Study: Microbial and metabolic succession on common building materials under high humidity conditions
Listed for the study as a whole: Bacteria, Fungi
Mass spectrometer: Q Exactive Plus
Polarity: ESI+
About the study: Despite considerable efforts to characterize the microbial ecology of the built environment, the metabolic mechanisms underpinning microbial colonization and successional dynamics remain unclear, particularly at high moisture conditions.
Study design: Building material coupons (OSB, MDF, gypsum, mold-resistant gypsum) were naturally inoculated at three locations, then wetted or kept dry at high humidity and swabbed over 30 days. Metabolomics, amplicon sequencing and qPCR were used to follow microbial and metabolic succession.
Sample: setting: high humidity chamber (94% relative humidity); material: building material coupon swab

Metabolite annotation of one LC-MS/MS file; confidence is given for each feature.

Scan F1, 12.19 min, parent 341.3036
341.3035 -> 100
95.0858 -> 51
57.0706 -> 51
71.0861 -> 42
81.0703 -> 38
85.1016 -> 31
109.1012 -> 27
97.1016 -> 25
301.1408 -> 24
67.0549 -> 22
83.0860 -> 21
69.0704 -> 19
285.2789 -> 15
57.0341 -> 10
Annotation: Composition C21H41O3+; not identified further. Class: Glycerolipids.
Peak formulas, by exact mass: m/z 341.3035 C21H41O3+ (precursor); m/z 285.2789 C18H37O2+; m/z 109.1012 C8H13+; m/z 97.1016 C7H13+; m/z 95.0858 C7H11+; m/z 85.1016 C6H13+; m/z 83.0860 C6H11+; m/z 81.0703 C6H9+; m/z 71.0861 C5H11+; m/z 69.0704 C5H9+; m/z 67.0549 C5H7+; m/z 57.0706 C4H9+; m/z 57.0341 C3H5O+

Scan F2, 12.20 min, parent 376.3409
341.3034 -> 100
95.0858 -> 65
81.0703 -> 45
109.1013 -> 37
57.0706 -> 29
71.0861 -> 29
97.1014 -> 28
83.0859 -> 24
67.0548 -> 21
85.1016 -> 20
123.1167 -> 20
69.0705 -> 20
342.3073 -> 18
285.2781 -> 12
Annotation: Lipid MG 18:0 (C21H42O4, [M+NH4]+), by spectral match. The spectrum gives chain length, not branching or attachment site. Class: monoacylglycerol.
Peak formulas, by exact mass: m/z 341.3034 C21H41O3+; m/z 285.2781 C18H37O2+; m/z 123.1167 C9H15+; m/z 109.1013 C8H13+; m/z 97.1014 C7H13+; m/z 95.0858 C7H11+; m/z 85.1016 C6H13+; m/z 83.0859 C6H11+; m/z 81.0703 C6H9+; m/z 71.0861 C5H11+

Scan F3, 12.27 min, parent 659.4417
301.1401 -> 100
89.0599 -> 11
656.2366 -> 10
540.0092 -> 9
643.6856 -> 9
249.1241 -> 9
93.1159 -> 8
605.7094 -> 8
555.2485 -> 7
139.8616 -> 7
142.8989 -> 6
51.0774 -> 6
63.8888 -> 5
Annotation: No confident match or formula.

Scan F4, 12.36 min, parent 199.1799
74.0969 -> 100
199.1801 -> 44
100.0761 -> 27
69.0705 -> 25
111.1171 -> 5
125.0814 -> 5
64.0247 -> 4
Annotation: Ion C11H23N2O+, likely [M+H]+ of C11H22N2O; structure open. Class: Organic carbonic acids and derivatives.
Peak formulas, by exact mass: m/z 199.1801 C11H23N2O+ (precursor); m/z 111.1171 C8H15+; m/z 100.0761 C5H10NO+; m/z 74.0969 C4H12N+; m/z 69.0705 C5H9+
Candidates for C11H22N2O [M+H]+, with the chance of each: 3-cyclohexyl-1,1-diethylurea, CCN(CC)C(=O)NC1CCCCC1, p=0.22; not listed, p=0.78

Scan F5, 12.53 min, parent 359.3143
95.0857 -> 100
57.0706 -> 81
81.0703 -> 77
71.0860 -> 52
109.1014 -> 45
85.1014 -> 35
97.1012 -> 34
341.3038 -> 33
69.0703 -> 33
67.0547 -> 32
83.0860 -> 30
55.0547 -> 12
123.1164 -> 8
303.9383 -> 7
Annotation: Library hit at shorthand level: MG 18:0 | C21H42O4 | [M+H]+. Belongs to monoacylglycerol.
Peak formulas, by exact mass: m/z 341.3038 C21H41O3+; m/z 123.1164 C9H15+; m/z 109.1014 C8H13+; m/z 97.1012 C7H13+; m/z 95.0857 C7H11+; m/z 85.1014 C6H13+; m/z 83.0860 C6H11+; m/z 81.0703 C6H9+; m/z 71.0860 C5H11+; m/z 69.0703 C5H9+; m/z 67.0547 C5H7+; m/z 57.0706 C4H9+; m/z 55.0547 C4H7+

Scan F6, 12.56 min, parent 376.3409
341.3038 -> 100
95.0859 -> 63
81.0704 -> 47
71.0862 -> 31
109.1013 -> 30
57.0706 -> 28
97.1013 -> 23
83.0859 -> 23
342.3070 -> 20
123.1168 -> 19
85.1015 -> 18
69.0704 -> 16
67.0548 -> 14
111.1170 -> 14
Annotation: C21H42O4, [M+NH4]+: MG 18:0 or an isomer (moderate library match). The spectrum gives chain length, not branching or attachment site. Class: monoacylglycerol.
Peak formulas, by exact mass: m/z 341.3038 C21H41O3+; m/z 123.1168 C9H15+; m/z 111.1170 C8H15+; m/z 109.1013 C8H13+; m/z 97.1013 C7H13+; m/z 95.0859 C7H11+; m/z 85.1015 C6H13+; m/z 83.0859 C6H11+; m/z 81.0704 C6H9+; m/z 71.0862 C5H11+

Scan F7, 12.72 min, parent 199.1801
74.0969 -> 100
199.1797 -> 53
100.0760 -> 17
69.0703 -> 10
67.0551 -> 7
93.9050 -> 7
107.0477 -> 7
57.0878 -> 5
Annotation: Ion C11H23N2O+, likely [M+H]+ of C11H22N2O; structure open. Class: Organic carbonic acids and derivatives.
Peak formulas, by exact mass: m/z 199.1797 C11H23N2O+ (precursor); m/z 100.0760 C5H10NO+; m/z 74.0969 C4H12N+; m/z 69.0703 C5H9+; m/z 67.0551 C5H7+
Candidates for C11H22N2O [M+H]+, with the chance of each: 3-cyclohexyl-1,1-diethylurea, CCN(CC)C(=O)NC1CCCCC1, p=0.20; not listed, p=0.80

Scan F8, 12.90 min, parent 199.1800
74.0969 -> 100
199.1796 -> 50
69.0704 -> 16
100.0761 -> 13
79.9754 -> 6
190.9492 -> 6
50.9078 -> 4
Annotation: Ion C11H23N2O+, likely [M+H]+ of C11H22N2O; structure open. Class: Organic carbonic acids and derivatives.
Peak formulas, by exact mass: m/z 199.1796 C11H23N2O+ (precursor); m/z 100.0761 C5H10NO+; m/z 74.0969 C4H12N+; m/z 69.0704 C5H9+
Candidates for C11H22N2O [M+H]+, with the chance of each: 3-cyclohexyl-1,1-diethylurea, CCN(CC)C(=O)NC1CCCCC1, p=0.20; not listed, p=0.80
